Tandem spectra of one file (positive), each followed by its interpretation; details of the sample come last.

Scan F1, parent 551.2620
TOP (above 50% of base peak): [247.0587 [C11H12NaO5+]; 414.1286 [C20H23NaO8+•]; 533.2527 [C30H38NaO7+]; 551.2601 [precursor]]
HIGH (15-50%): [177.0523 [C8H10NaO3+]; 190.0605 [C9H11NaO3+•]; 248.0668 [C11H13NaO5+•]; 249.0707; 260.0672; 367.1902; 385.1992 [C21H30NaO5+]; 397.1965; 415.1334; 467.2045 [C25H32NaO7+]; 534.2563]
MID (4-15%): [208.0733 [C11H12O4+•]; 329.0666 [C17H13O7+]; 330.0691; 331.0771; 449.1912; 468.2075; 505.2556 [C29H38NaO6+]]
Call: C30H40NaO8+; most likely C30H40O8 as [M+Na]+. No structure assigned. Estimated probability 0.97. Observed at 539 s.

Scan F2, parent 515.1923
TOP (above 50% of base peak): [155.0710; 169.0503 [C8H9O4+]; 169.0859 [C9H13O3+]]
HIGH (15-50%): [167.0707; 181.0505 [C9H9O4+]; 181.0868 [C10H13O3+]; 347.1128 [C18H19O7+]; 361.1291 [C19H21O7+]]
MID (4-15%): [156.0733; 170.0538; 170.0896; 305.1036 [C16H17O6+]; 335.1131 [C17H19O7+]; 348.1165; 349.1289 [C18H21O7+]; 362.1333]
LOW (below 4%): [163.0395; 168.0755; 182.0572; 182.0892; 193.0499; 319.1181]
Call: C27H31O10+; most likely C27H30O10 as [M+H]+. No structure assigned. Likely class: Organooxygen compounds. Estimated probability 0.99. Observed at 536 s.
Structure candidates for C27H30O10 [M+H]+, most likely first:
  CCc1oc(=O)c(Cc2c(O)c(Cc3c(OC)c(C)c(CC)oc3=O)c(O)c(C(C)=O)c2O)c(O)c1C (in silico) (0.11)
  something else (0.89)

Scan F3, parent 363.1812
TOP (above 50% of base peak): [169.0868 [C9H13O3+]; 183.1020 [C10H15O3+]]
HIGH (15-50%): [181.0867 [C10H13O3+]; 195.1014 [C11H15O3+]]
MID (4-15%): [139.0371; 170.0907; 184.1069]
LOW (below 4%): [109.1010; 182.0936]
Call: C20H27O6+; most likely C20H26O6 as [M+H]+. No structure assigned. Estimated probability 0.92. Observed at 495 s.

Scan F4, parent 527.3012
TOP (above 50% of base peak): [155.0712; 205.0871 [C12H13O3+]; 223.0960 [C12H15O4+]]
HIGH (15-50%): [167.0705; 169.0867 [C9H13O3+]; 217.0875 [C13H13O3+]; 235.0973 [C13H15O4+]; 237.1125 [C13H17O4+]; 305.1025 [C16H17O6+]; 345.2081 [C21H29O4+]; 357.2086 [C22H29O4+]; 389.1588 [C21H25O7+]; 403.1759 [C22H27O7+]]
MID (4-15%): [139.0377; 181.0849; 197.0819 [C10H13O4+]; 209.0801 [C11H13O4+]; 219.1021 [C13H15O3+]; 224.1008; 249.1141 [C14H17O4+]; 319.1190 [C17H19O6+]; 347.2253]
Call: C31H43O7+; most likely C31H42O7 as [M+H]+. No structure assigned. Likely class: Prenol lipids. Estimated probability 0.96. Observed at 568 s.

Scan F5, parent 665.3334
TOP (above 50% of base peak): [167.0710; 291.1960 [C18H27O3+]; 375.1447 [C20H23O7+]; 429.2278 [C25H33O6+]; 499.2695 [C29H39O7+]]
HIGH (15-50%): [155.0705; 209.0819 [C11H13O4+]; 303.1964 [C19H27O3+]; 305.1029 [C16H17O6+]; 333.2070 [C20H29O4+]; 345.2074 [C21H29O4+]; 376.1485; 430.2317; 441.2282 [C26H33O6+]; 500.2728; 511.2691 [C30H39O7+]; 665.3317 [precursor]]
MID (4-15%): [139.0397 [C7H7O3+]; 275.1656 [C17H23O3+]; 292.1999; 346.2122; 512.2740]
Call: C38H49O10+; most likely C38H48O10 as [M+H]+. No structure assigned. Estimated probability 0.94. Observed at 520 s.

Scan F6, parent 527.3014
TOP (above 50% of base peak): [169.0864 [C9H13O3+]; 205.0868 [C12H13O3+]; 223.0973 [C12H15O4+]]
HIGH (15-50%): [181.0866 [C10H13O3+]; 217.0868 [C13H13O3+]; 235.0971 [C13H15O4+]; 319.1186 [C17H19O6+]; 347.2230 [C21H31O4+]; 403.1761 [C22H27O7+]]
MID (4-15%): [139.0395 [C7H7O3+]; 155.0704; 167.0714; 170.0903; 183.1023 [C10H15O3+]; 191.0712 [C11H11O3+]; 206.0896; 209.0810 [C11H13O4+]; 224.1004; 237.1125 [C13H17O4+]; 359.2218 [C22H31O4+]; 360.2257; 404.1803]
Call: C31H43O7+; most likely C31H42O7 as [M+H]+. No structure assigned. Likely class: Prenol lipids. Estimated probability 0.99. Observed at 563 s.

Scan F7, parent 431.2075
TOP (above 50% of base peak): [155.0709; 191.0711 [C11H11O3+]; 209.0816 [C11H13O4+]]
HIGH (15-50%): [167.0708; 203.0711 [C12H11O3+]; 221.0816 [C12H13O4+]; 277.1442 [C16H21O4+]]
MID (4-15%): [139.0760 [C8H11O2+]; 156.0744; 163.0763 [C10H11O2+]; 168.0738; 192.0742; 195.0657 [C10H11O4+]; 204.0747; 210.0851; 222.0851; 259.1335 [C16H19O3+]; 265.1446 [C15H21O4+]; 278.1481; 305.1026 [C16H17O6+]; 375.1450 [C20H23O7+]]
LOW (below 4%): [139.0394]
Call: Composition C24H31O7+; not identified further. Likely class: Organooxygen compounds. Estimated probability 1.00. Observed at 465 s.

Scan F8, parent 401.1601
TOP (above 50% of base peak): [235.0975 [C13H15O4+]; 247.0969 [C14H15O4+]]
HIGH (15-50%): [155.0718; 167.0701; 236.1030; 399.3112]
MID (4-15%): [139.0757 [C8H11O2+]; 168.0742; 181.0499 [C9H9O4+]; 193.0495 [C10H9O4+]; 193.0860 [C11H13O3+]; 205.0513; 217.0830; 229.0840; 248.0996]
LOW (below 4%): [149.0585; 165.0563; 211.0727; 249.1078]
Call: C22H25O7+; most likely C22H24O7 as [M+H]+. No structure assigned. Estimated probability 0.95. Observed at 484 s.

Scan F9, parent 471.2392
TOP (above 50% of base peak): [181.0501 [C9H9O4+]]
HIGH (15-50%): [155.0706; 167.0710; 193.0511 [C10H9O4+]; 347.1123 [C18H19O7+]]
MID (4-15%): [139.0772; 156.0722; 163.0404; 175.0373; 182.0549; 194.0544; 195.0651 [C10H11O4+]; 221.0793; 235.0981 [C13H15O4+]; 247.0965 [C14H15O4+]; 251.0475; 303.1600 [C18H23O4+]; 307.1107; 315.1616 [C19H23O4+]; 317.1778; 363.1753]
LOW (below 4%): [305.1019]
Call: C27H35O7+; most likely C27H34O7 as [M+H]+. No structure assigned. Likely class: Prenol lipids. Estimated probability 0.97. Observed at 507 s.
Structure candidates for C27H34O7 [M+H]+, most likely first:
  CCc1oc(=O)c(Cc2c(O)c(CC=C(C)CCC=C(C)C)c(O)c(C(C)=O)c2O)c(O)c1C (0.44)
  CCc1oc(=O)c(Cc2c(O)c(C(C)=O)c(O)c3c2OC(C)(CCC=C(C)C)CC3)c(O)c1C (0.07)
  something else (0.49)

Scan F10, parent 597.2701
TOP (above 50% of base peak): [155.0711; 167.0711; 209.0816 [C11H13O4+]; 223.1338 [C13H19O3+]; 361.1657 [C20H25O6+]; 375.1446 [C20H23O7+]]
HIGH (15-50%): [235.1336 [C14H19O3+]; 277.1447 [C16H21O4+]; 305.1028 [C16H17O6+]; 362.1687; 373.1654 [C21H25O6+]; 376.1488; 431.2072 [C24H31O7+]; 443.2076 [C25H31O7+]]
MID (4-15%): [139.0396 [C7H7O3+]; 168.0741; 191.0713 [C11H11O3+]; 221.0820 [C12H13O4+]; 224.1370; 265.1444 [C15H21O4+]; 432.2108; 444.2104]
Call: C33H41O10+; most likely C33H40O10 as [M+H]+. No structure assigned. Estimated probability 0.95. Observed at 464 s.

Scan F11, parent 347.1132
TOP (above 50% of base peak): [155.0710]
HIGH (15-50%): [163.0400 [C9H7O3+]; 167.0706; 181.0502 [C9H9O4+]]
MID (4-15%): [139.0389; 156.0741; 175.0393 [C10H7O3+]; 193.0514]
LOW (below 4%): [139.0752; 164.0442; 182.0522]
Call: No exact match. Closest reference: Arzanol, CCc1oc(=O)c(Cc2c(O)c(CC=C(C)C)c(O)c(C(C)=O)c2O)c(O)c1C ([M+H]+ 403.1751), shifted by -56.0626 (-C4H8). Likely C18H18O7, observed as [M+H]+. The scaffold is a hypothesis. Observed at 490 s.

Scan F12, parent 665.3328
TOP (above 50% of base peak): [167.0711; 291.1965 [C18H27O3+]; 375.1449 [C20H23O7+]; 429.2283 [C25H33O6+]; 499.2695 [C29H39O7+]]
HIGH (15-50%): [155.0708; 209.0813 [C11H13O4+]; 303.1965 [C19H27O3+]; 305.1025 [C16H17O6+]; 333.2071 [C20H29O4+]; 345.2075 [C21H29O4+]; 430.2316; 441.2281 [C26H33O6+]; 500.2725; 511.2693 [C30H39O7+]; 665.3327 [precursor]]
MID (4-15%): [139.0392 [C7H7O3+]; 168.0740; 275.1648 [C17H23O3+]; 292.1993; 306.1057; 376.1477]
Call: C38H49O10+; most likely C38H48O10 as [M+H]+. No structure assigned. Estimated probability 0.94. Observed at 521 s.

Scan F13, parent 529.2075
TOP (above 50% of base peak): [155.0710; 169.0502 [C8H9O4+]; 181.0503 [C9H9O4+]]
HIGH (15-50%): [167.0711; 169.0864 [C9H13O3+]; 181.0865 [C10H13O3+]; 183.1022 [C10H15O3+]; 195.1020 [C11H15O3+]; 347.1131 [C18H19O7+]; 361.1292 [C19H21O7+]; 375.1451 [C20H23O7+]]
MID (4-15%): [156.0745; 170.0529; 182.0540; 184.1052; 196.1064; 335.1136 [C17H19O7+]; 348.1167; 349.1286 [C18H21O7+]; 363.1433 [C19H23O7+]; 376.1479]
LOW (below 4%): [362.1315]
Call: C28H33O10+; most likely C28H32O10 as [M+H]+. No structure assigned. Likely class: Organooxygen compounds. Estimated probability 0.98. Observed at 550 s.

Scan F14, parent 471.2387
TOP (above 50% of base peak): [155.0710; 181.0503 [C9H9O4+]]
HIGH (15-50%): [167.0709; 193.0503 [C10H9O4+]; 347.1138 [C18H19O7+]]
MID (4-15%): [156.0746; 163.0396 [C9H7O3+]; 182.0537; 195.0656 [C10H11O4+]; 305.1758 [C18H25O4+]; 317.1756 [C19H25O4+]; 348.1173]
LOW (below 4%): [175.0396; 194.0536; 305.1032 [C16H17O6+]]
Call: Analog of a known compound (CCc1oc(=O)c(Cc2c(O)c(CC=C(C)CCC=C(C)C)c(O)c(C(=O)C(C)C)c2O)c(O)c1C); mass difference -28.0313, -C2H4. Ion C27H35O7+, neutral C27H34O7. The scaffold is a hypothesis. Observed at 488 s.

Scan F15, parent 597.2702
TOP (above 50% of base peak): [155.0709; 167.0710; 209.0815 [C11H13O4+]; 223.1338 [C13H19O3+]; 361.1654 [C20H25O6+]; 375.1453 [C20H23O7+]; 431.2075 [C24H31O7+]]
HIGH (15-50%): [224.1373; 235.1341 [C14H19O3+]; 277.1443 [C16H21O4+]; 305.1028 [C16H17O6+]; 362.1695; 373.1654 [C21H25O6+]; 376.1480; 443.2072 [C25H31O7+]]
MID (4-15%): [139.0394 [C7H7O3+]; 168.0746; 191.0712 [C11H11O3+]; 221.0809 [C12H13O4+]; 265.1443 [C15H21O4+]; 432.2116; 444.2099]
Call: C33H41O10+; most likely C33H40O10 as [M+H]+. No structure assigned. Estimated probability 0.95. Observed at 462 s.

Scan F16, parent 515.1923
TOP (above 50% of base peak): [155.0710; 169.0502 [C8H9O4+]; 169.0867 [C9H13O3+]; 181.0502 [C9H9O4+]]
HIGH (15-50%): [167.0710; 181.0864 [C10H13O3+]; 335.1134 [C17H19O7+]; 347.1131 [C18H19O7+]; 361.1299 [C19H21O7+]]
MID (4-15%): [156.0742; 170.0538; 170.0905; 182.0537; 182.0900; 305.1025 [C16H17O6+]; 348.1165; 349.1286 [C18H21O7+]; 362.1323]
LOW (below 4%): [168.0743; 193.0503; 319.1178; 336.1175]
Call: C27H31O10+; most likely C27H30O10 as [M+H]+. No structure assigned. Likely class: Organooxygen compounds. Estimated probability 0.99. Observed at 534 s.
Structure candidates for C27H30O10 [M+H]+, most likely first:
  CCc1oc(=O)c(Cc2c(O)c(Cc3c(OC)c(C)c(CC)oc3=O)c(O)c(C(C)=O)c2O)c(O)c1C (in silico) (0.11)
  something else (0.89)

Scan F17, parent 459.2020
TOP (above 50% of base peak): [155.0710; 167.0706; 169.0860 [C9H13O3+]; 181.0869 [C10H13O3+]; 205.0499 [C11H9O4+]; 217.0502 [C12H9O4+]; 221.0818 [C12H13O4+]; 227.0921 [C11H15O5+]]
HIGH (15-50%): [139.0391 [C7H7O3+]; 151.0405; 165.0182 [C8H5O4+]; 181.0525; 193.0495 [C10H9O4+]; 207.1032 [C12H15O3+]; 223.0598 [C11H11O5+]; 233.0799; 235.0610 [C12H11O5+]; 261.1128 [C15H17O4+]; 279.1237 [C15H19O5+]; 291.1231 [C16H19O5+]; 385.1298 [C21H21O7+]; 403.1403 [C21H23O8+]]
Call: C25H31O8+; most likely C25H30O8 as [M+H]+. No structure assigned. Estimated probability 0.92. Observed at 471 s.

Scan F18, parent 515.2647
TOP (above 50% of base peak): [155.0699; 167.0703; 213.0763 [C10H13O5+]]
HIGH (15-50%): [195.0658 [C10H11O4+]; 207.0668 [C11H11O4+]; 225.0766 [C11H13O5+]]
MID (4-15%): [81.0717; 153.0536; 155.0343 [C7H7O4+]; 156.0760; 168.0753; 177.0565; 181.0511; 196.0683; 205.0481; 214.0791; 217.0509 [C12H9O4+]; 321.0938; 371.1121 [C20H19O7+]; 379.1391 [C19H23O8+]]
LOW (below 4%): [163.0412; 209.0856]
Call: C29H39O8+; most likely C29H38O8 as [M+H]+. No structure assigned. Estimated probability 0.90. Observed at 523 s.

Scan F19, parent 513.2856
TOP (above 50% of base peak): [155.0709; 205.0868 [C12H13O3+]; 223.0972 [C12H15O4+]]
HIGH (15-50%): [167.0712; 209.0816 [C11H13O4+]; 217.0867 [C13H13O3+]; 235.0972 [C13H15O4+]; 305.1027 [C16H17O6+]; 347.2227 [C21H31O4+]; 359.2226 [C22H31O4+]; 389.1603 [C21H25O7+]]
MID (4-15%): [139.0395 [C7H7O3+]; 156.0742; 169.0864 [C9H13O3+]; 191.0706 [C11H11O3+]; 206.0901; 218.0897; 224.1005; 237.1116 [C13H17O4+]; 360.2255; 390.1641]
LOW (below 4%): [306.1058]
Call: Composition C30H41O7+; not identified further. Estimated probability 1.00. Observed at 547 s.

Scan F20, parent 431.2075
TOP (above 50% of base peak): [155.0708; 191.0710 [C11H11O3+]; 209.0815 [C11H13O4+]]
HIGH (15-50%): [167.0708; 203.0711 [C12H11O3+]; 221.0815 [C12H13O4+]; 277.1444 [C16H21O4+]]
MID (4-15%): [139.0395 [C7H7O3+]; 156.0741; 163.0758 [C10H11O2+]; 168.0746; 192.0745; 195.0656 [C10H11O4+]; 204.0746; 207.0658 [C11H11O4+]; 210.0847; 222.0849; 259.1344 [C16H19O3+]; 265.1439 [C15H21O4+]; 305.1033 [C16H17O6+]; 375.1447 [C20H23O7+]; 429.3186]
Call: Composition C24H31O7+; not identified further. Likely class: Organooxygen compounds. Estimated probability 1.00. Observed at 467 s.

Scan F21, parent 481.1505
TOP (above 50% of base peak): [315.0875 [C17H15O6+]; 327.0873 [C18H15O6+]]
HIGH (15-50%): [312.0647 [C17H12O6+•]; 328.0904]
MID (4-15%): [167.0711; 243.0662 [C14H11O4+]; 285.0399 [C15H9O6+]; 300.0638; 313.0676; 316.0910]
LOW (below 4%): [169.0860; 329.0936]
Call: C26H25O9+; most likely C26H24O9 as [M+H]+. No structure assigned. Estimated probability 0.94. Observed at 474 s.

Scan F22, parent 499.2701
TOP (above 50% of base peak): [155.0708; 209.0816 [C11H13O4+]]
HIGH (15-50%): [167.0708; 191.0709 [C11H11O3+]; 203.0710; 221.0816 [C12H13O4+]; 305.1027 [C16H17O6+]; 333.2070 [C20H29O4+]; 375.1446 [C20H23O7+]]
MID (4-15%): [139.0397 [C7H7O3+]; 156.0743; 163.0760; 192.0743; 210.0847; 223.0968 [C12H15O4+]; 345.2071 [C21H29O4+]; 376.1481]
LOW (below 4%): [204.0743; 222.0848; 306.1055; 334.2106; 346.2102]
Call: [M+H]+ of C29H38O7; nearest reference CCc1oc(=O)c(Cc2c(O)c(CC=C(C)CCC=C(C)C)c(O)c(C(=O)C(C)C)c2O)c(O)c1C, or a close isomer. Belongs to Prenol lipids. Observed at 531 s.

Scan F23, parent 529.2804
TOP (above 50% of base peak): [155.0706; 167.0711; 227.0920 [C11H15O5+]]
HIGH (15-50%): [209.0802 [C11H13O4+]; 239.0911 [C12H15O5+]]
MID (4-15%): [81.0697 [C6H9+]; 137.1331 [C10H17+]; 155.0334 [C7H7O4+]; 156.0749; 168.0742; 169.0856 [C9H13O3+]; 181.0860 [C10H13O3+]; 213.0764 [C10H13O5+]; 221.0826 [C12H13O4+]; 228.0956; 321.0971 [C16H17O7+]; 393.1551 [C20H25O8+]]
LOW (below 4%): [139.0774; 191.0707]
Call: C30H41O8+; most likely C30H40O8 as [M+H]+. No structure assigned. Likely class: Prenol lipids. Estimated probability 0.97. Observed at 538 s.

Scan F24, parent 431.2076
TOP (above 50% of base peak): [181.0501 [C9H9O4+]]
HIGH (15-50%): [183.1026 [C10H15O3+]; 193.0501 [C10H9O4+]; 195.1017 [C11H15O3+]; 249.1125 [C14H17O4+]]
MID (4-15%): [139.0397; 163.0398; 175.0389; 182.0538; 184.1055; 194.0540; 237.1130 [C13H17O4+]; 375.1440 [C20H23O7+]]
LOW (below 4%): [196.1053]
Call: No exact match. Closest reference: Arzanol, CCc1oc(=O)c(Cc2c(O)c(CC=C(C)C)c(O)c(C(C)=O)c2O)c(O)c1C ([M+H]+ 403.1751), shifted by +28.0313 (+C2H4). So [M+H]+ of C24H30O7. The formula is firmer than the structure. Observed at 456 s.

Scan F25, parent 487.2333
TOP (above 50% of base peak): [181.0502 [C9H9O4+]; 193.0502 [C10H9O4+]]
HIGH (15-50%): [155.0708; 167.0704; 219.0669 [C12H11O4+]; 247.0981 [C14H15O4+]; 303.1604 [C18H23O4+]; 315.1618; 321.1716 [C18H25O5+]]
MID (4-15%): [123.1155; 135.1159; 168.0760; 169.0854 [C9H13O3+]; 175.0388 [C10H7O3+]; 181.0844; 182.0522; 195.0692; 233.0805 [C13H13O4+]; 235.0966 [C13H15O4+]; 253.1465; 333.1699 [C19H25O5+]; 347.1071]
Call: C27H35O8+; most likely C27H34O8 as [M+H]+. No structure assigned. Estimated probability 0.95. Observed at 461 s.

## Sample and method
Source given for the study: food metagenome
Mass spectrometer: maXis
Preparation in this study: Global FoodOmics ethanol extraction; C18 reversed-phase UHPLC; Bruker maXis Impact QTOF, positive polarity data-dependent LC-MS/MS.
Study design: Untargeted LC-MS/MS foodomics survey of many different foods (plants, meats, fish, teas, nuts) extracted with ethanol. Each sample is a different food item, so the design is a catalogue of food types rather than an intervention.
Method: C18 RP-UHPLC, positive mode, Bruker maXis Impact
Food type: Curry_plant
Material: curry plant
Extract: ethanol
Setting: food
Project: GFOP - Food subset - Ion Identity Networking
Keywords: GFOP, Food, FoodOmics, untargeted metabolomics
